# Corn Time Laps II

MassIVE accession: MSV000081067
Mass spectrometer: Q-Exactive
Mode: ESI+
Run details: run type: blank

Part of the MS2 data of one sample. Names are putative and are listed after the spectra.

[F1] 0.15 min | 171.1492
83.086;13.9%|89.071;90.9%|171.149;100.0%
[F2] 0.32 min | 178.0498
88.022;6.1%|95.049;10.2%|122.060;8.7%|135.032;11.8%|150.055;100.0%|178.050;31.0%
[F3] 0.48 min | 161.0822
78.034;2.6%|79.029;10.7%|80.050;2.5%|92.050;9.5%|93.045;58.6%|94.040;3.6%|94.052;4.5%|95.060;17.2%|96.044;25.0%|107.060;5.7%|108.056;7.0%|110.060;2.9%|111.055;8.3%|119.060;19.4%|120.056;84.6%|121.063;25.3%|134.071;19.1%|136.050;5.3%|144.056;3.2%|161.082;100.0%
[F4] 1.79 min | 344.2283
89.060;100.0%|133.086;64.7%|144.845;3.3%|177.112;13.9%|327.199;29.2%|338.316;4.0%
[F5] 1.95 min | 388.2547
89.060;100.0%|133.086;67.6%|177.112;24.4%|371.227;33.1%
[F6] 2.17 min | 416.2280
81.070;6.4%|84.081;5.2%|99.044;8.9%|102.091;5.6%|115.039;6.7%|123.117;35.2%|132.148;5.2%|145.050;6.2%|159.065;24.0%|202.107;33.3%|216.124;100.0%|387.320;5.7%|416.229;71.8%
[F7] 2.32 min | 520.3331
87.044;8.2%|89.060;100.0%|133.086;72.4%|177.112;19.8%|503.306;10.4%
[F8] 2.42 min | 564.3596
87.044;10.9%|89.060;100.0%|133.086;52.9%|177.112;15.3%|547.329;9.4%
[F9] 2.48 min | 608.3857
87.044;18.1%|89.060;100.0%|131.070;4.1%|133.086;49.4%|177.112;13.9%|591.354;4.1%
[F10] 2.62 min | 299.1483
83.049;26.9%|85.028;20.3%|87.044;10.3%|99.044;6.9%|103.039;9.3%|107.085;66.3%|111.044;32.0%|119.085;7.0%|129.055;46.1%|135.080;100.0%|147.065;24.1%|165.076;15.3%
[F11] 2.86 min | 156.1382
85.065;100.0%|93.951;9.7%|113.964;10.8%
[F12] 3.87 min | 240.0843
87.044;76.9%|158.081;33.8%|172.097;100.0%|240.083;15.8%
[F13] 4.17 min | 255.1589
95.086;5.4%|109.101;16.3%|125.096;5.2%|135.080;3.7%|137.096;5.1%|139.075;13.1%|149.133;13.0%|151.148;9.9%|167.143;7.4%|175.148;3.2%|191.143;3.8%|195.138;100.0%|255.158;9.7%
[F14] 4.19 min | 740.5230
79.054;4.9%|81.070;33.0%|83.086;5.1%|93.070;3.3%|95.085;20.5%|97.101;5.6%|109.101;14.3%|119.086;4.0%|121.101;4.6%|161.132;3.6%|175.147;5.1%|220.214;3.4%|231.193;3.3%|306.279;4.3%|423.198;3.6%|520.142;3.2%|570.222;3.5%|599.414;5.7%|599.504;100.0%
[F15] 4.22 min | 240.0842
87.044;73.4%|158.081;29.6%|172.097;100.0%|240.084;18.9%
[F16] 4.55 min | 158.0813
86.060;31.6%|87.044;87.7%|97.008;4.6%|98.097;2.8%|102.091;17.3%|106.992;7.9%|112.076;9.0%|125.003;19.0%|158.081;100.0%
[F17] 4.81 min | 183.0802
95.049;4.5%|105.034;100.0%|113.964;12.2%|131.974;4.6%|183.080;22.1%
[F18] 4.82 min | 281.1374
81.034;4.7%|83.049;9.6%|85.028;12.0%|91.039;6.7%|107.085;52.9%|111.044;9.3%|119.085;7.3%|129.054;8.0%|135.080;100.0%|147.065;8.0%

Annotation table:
F1 (171.1492): C9H19N2O+; most likely C9H18N2O as [M+H]+. No structure assigned. Confidence 0.95.
Peaks:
- 83.086: C6H11+ loss of C3H8N2O
- 89.071: C3H9N2O+ loss of C6H10
- 171.149: C9H19N2O+ precursor
F2 (178.0498): C9H8NO3+; most likely C9H7NO3 as [M+H]+. No structure assigned. Confidence 0.81.
Candidates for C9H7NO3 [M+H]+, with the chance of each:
- 18% 5-Methoxyisatin, COc1ccc2c(c1)C(=O)C(=O)N2
- 82% not listed
Peaks:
- 95.049: C6H7O+ loss of C3HNO2
- 122.060: C7H8NO+ loss of C2O2
- 135.032: C7H5NO2+•
- 150.055: C8H8NO2+ loss of CO
- 178.050: C9H8NO3+ precursor
F3 (161.0822): The ion is C8H9N4+. Confidence 1.00.
Peaks:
- 79.029: C4H3N2+ loss of C4H6N2
- 92.050: C6H6N+ loss of C2H3N3
- 93.045: C5H5N2+ loss of C3H4N2
- 94.040: C4H4N3+ loss of C4H5N
- 95.060: C5H7N2+ loss of C3H2N2
- 107.060: C6H7N2+ loss of C2H2N2
- 108.056: C5H6N3+ loss of C3H3N
- 119.060: C7H7N2+ loss of CH2N2
- 120.056: C6H6N3+ loss of C2H3N
- 121.063: C6H7N3+•
- 134.071: C7H8N3+ loss of HCN
- 161.082: C8H9N4+ precursor
F4 (344.2283): heptaethylene glycol, OCCOCCOCCOCCOCCOCCOCCO; C14H30O8, [M+NH4]+. No standard was run. Likely class: Organooxygen compounds. Confidence 0.96.
Candidates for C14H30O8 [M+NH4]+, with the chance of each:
- 96% heptaethylene glycol, OCCOCCOCCOCCOCCOCCOCCO
- 4% not listed
Peaks:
- 89.060: C4H9O2+ (*CCOCCO)
- 133.086: C6H13O3+ (*CCOCCOCCO)
- 177.112: C8H17O4+ (*CCOCCOCCOCCO)
F5 (388.2547): Octaethylene glycol, OCCOCCOCCOCCOCCOCCOCCOCCO; C16H34O9, [M+NH4]+. No standard was run. Confidence 0.91.
Candidates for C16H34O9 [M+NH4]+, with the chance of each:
- 91% Octaethylene glycol, OCCOCCOCCOCCOCCOCCOCCOCCO
- 9% not listed
Peaks:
- 89.060: C4H9O2+ (*CCOCCO)
- 133.086: C6H13O3+ (*CCOCCOCCO)
- 177.112: C8H17O4+ (*CCOCCOCCOCCO)
- 371.227: C16H35O9+ loss of NH3
F6 (416.2280): C20H34NO8+; most likely C20H33NO8 as [M+H]+. No structure assigned.
Peaks:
- 81.070: C6H9+
- 84.081: C5H10N+
- 99.044: C5H7O2+
- 102.091: C5H12NO+
- 115.039: C5H7O3+
- 123.117: C9H15+
- 145.050: C6H9O4+
- 159.065: C7H11O4+
- 202.107: C9H16NO4+
- 216.124: C10H18NO4+
- 416.229: C20H34NO8+ precursor
F7 (520.3331): Putatively undecaethylene glycol (C22H46O12, [M+NH4]+): OCCOCCOCCOCCOCCOCCOCCOCCOCCOCCOCCO.
Peaks:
- 87.044: C4H7O2+
- 89.060: C4H9O2+ (*CCOCCO)
- 133.086: C6H13O3+ (*CCOCCOCCO)
- 177.112: C8H17O4+ (*CCOCCOCCOCCO)
- 503.306: C22H47O12+ loss of NH3
F8 (564.3596): Tentative: dodecaethylene glycol (C24H50O13, [M+NH4]+), OCCOCCOCCOCCOCCOCCOCCOCCOCCOCCOCCOCCO, or a close isomer.
Peaks:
- 87.044: C4H7O2+
- 89.060: C4H9O2+
- 133.086: C6H13O3+
- 177.112: C8H17O4+
F9 (608.3857): HO-PEG13-OH, OCCOCCOCCOCCOCCOCCOCCOCCOCCOCCOCCOCCOCCO; C26H54O14, [M+NH4]+. No standard was run. Likely class: Organooxygen compounds.
Candidates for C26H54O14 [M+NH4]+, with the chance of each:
- 97% HO-PEG13-OH, OCCOCCOCCOCCOCCOCCOCCOCCOCCOCCOCCOCCOCCO
- 3% not listed
Peaks:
- 87.044: C4H7O2+
- 89.060: C4H9O2+ (*CCOCCO)
- 131.070: C6H11O3+
- 133.086: C6H13O3+ (*CCOCCOCCO)
- 177.112: C8H17O4+ (*CCOCCOCCOCCO)
F10 (299.1483): C15H23O6+; most likely C15H22O6 as [M+H]+. No structure assigned. Confidence 0.98.
Candidates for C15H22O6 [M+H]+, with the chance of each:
- 17% Cc1ccc(C2OCC(O)C(C(O)C(O)CO)O2)cc1C
- 8% Cc1ccc(C2OC(CO)C(O)C(C(O)CO)O2)cc1C
- 6% Cc1ccc(C2OCC(O)C(C(O)C(O)CO)O2)c(C)c1
- 69% not listed
Peaks:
- 83.049: C5H7O+
- 85.028: C4H5O2+
- 87.044: C4H7O2+
- 99.044: C5H7O2+
- 103.039: C4H7O3+
- 107.085: C8H11+
- 111.044: C6H7O2+
- 119.085: C9H11+
- 129.055: C6H9O3+
- 135.080: C9H11O+
- 147.065: C6H11O4+
- 165.076: C6H13O5+
F11 (156.1382): The ion is C9H18NO+.
Peaks:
- 85.065: C5H9O+ loss of C4H9N
F12 (240.0843): C9H15NNaO5+; most likely C9H15NO5 as [M+Na]+. No structure assigned. This ion alone may not settle the call.
Peaks:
- 87.044: C4H7O2+
- 158.081: C7H12NO3+ loss of C2H3NaO2
- 172.097: C8H14NO3+ loss of CHNaO2
- 240.083: C9H15NNaO5+ precursor
F13 (255.1589): C14H23O4+; most likely C14H22O4 as [M+H]+. No structure assigned.
Peaks:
- 95.086: C7H11+
- 109.101: C8H13+
- 125.096: C8H13O+
- 137.096: C9H13O+
- 139.075: C8H11O2+
- 149.133: C11H17+
- 151.148: C11H19+
- 167.143: C11H19O+ loss of C3H4O3
- 195.138: C12H19O2+ loss of C2H4O2
- 255.158: C14H23O4+ precursor
F14 (740.5230): phosphatidylethanolamine; PE 36:4; C41H74NO8P; [M+H]+. Only the total of carbons and double bonds is known.
Peaks:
- 79.054: C6H7+
- 81.070: C6H9+
- 83.086: C6H11+
- 95.085: C7H11+
- 97.101: C7H13+
- 109.101: C8H13+
- 119.086: C9H11+
- 121.101: C9H13+
- 175.147: C13H19+
- 306.279: C20H36NO+
- 599.504: C39H67O4+
F15 (240.0842): C9H15NNaO5+; most likely C9H15NO5 as [M+Na]+. No structure assigned. This ion alone may not settle the call.
Peaks:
- 87.044: C4H7O2+
- 158.081: C7H12NO3+ loss of C2H3NaO2
- 172.097: C8H14NO3+ loss of CHNaO2
- 240.084: C9H15NNaO5+ precursor
F16 (158.0813): Tentative composition C7H12NO3+. Confidence 0.76.
Peaks:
- 86.060: C4H8NO+ loss of C3H4O2
- 87.044: C4H7O2+ loss of C3H5NO
- 102.091: C5H12NO+ loss of C2O2
- 112.076: C6H10NO+ loss of CH2O2
- 158.081: C7H12NO3+ precursor
F17 (183.0802): Benzophenone, O=C(c1ccccc1)c1ccccc1; C13H10O, [M+H]+. No standard was run. Confidence 0.94.
Candidates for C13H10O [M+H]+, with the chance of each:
- 94% Benzophenone, O=C(c1ccccc1)c1ccccc1
- 6% not listed
Peaks:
- 95.049: C6H7O+ loss of C7H4
- 105.034: C7H5O+ benzoyl
- 183.080: C13H11O+ precursor
F18 (281.1374): The ion is C15H21O5+. Confidence 0.99.
Candidates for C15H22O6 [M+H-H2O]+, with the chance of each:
- 9% Cc1ccc(C2OC(CO)C(O)C(C(O)CO)O2)cc1C
- 5% Cc1ccc(C2OCC(O)C(C(O)C(O)CO)O2)c(C)c1
- 86% not listed
Peaks:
- 81.034: C5H5O+
- 83.049: C5H7O+
- 85.028: C4H5O2+
- 91.039: C3H7O3+
- 107.085: C8H11+
- 111.044: C6H7O2+
- 119.085: C9H11+
- 129.054: C6H9O3+
- 135.080: C9H11O+
- 147.065: C6H11O4+
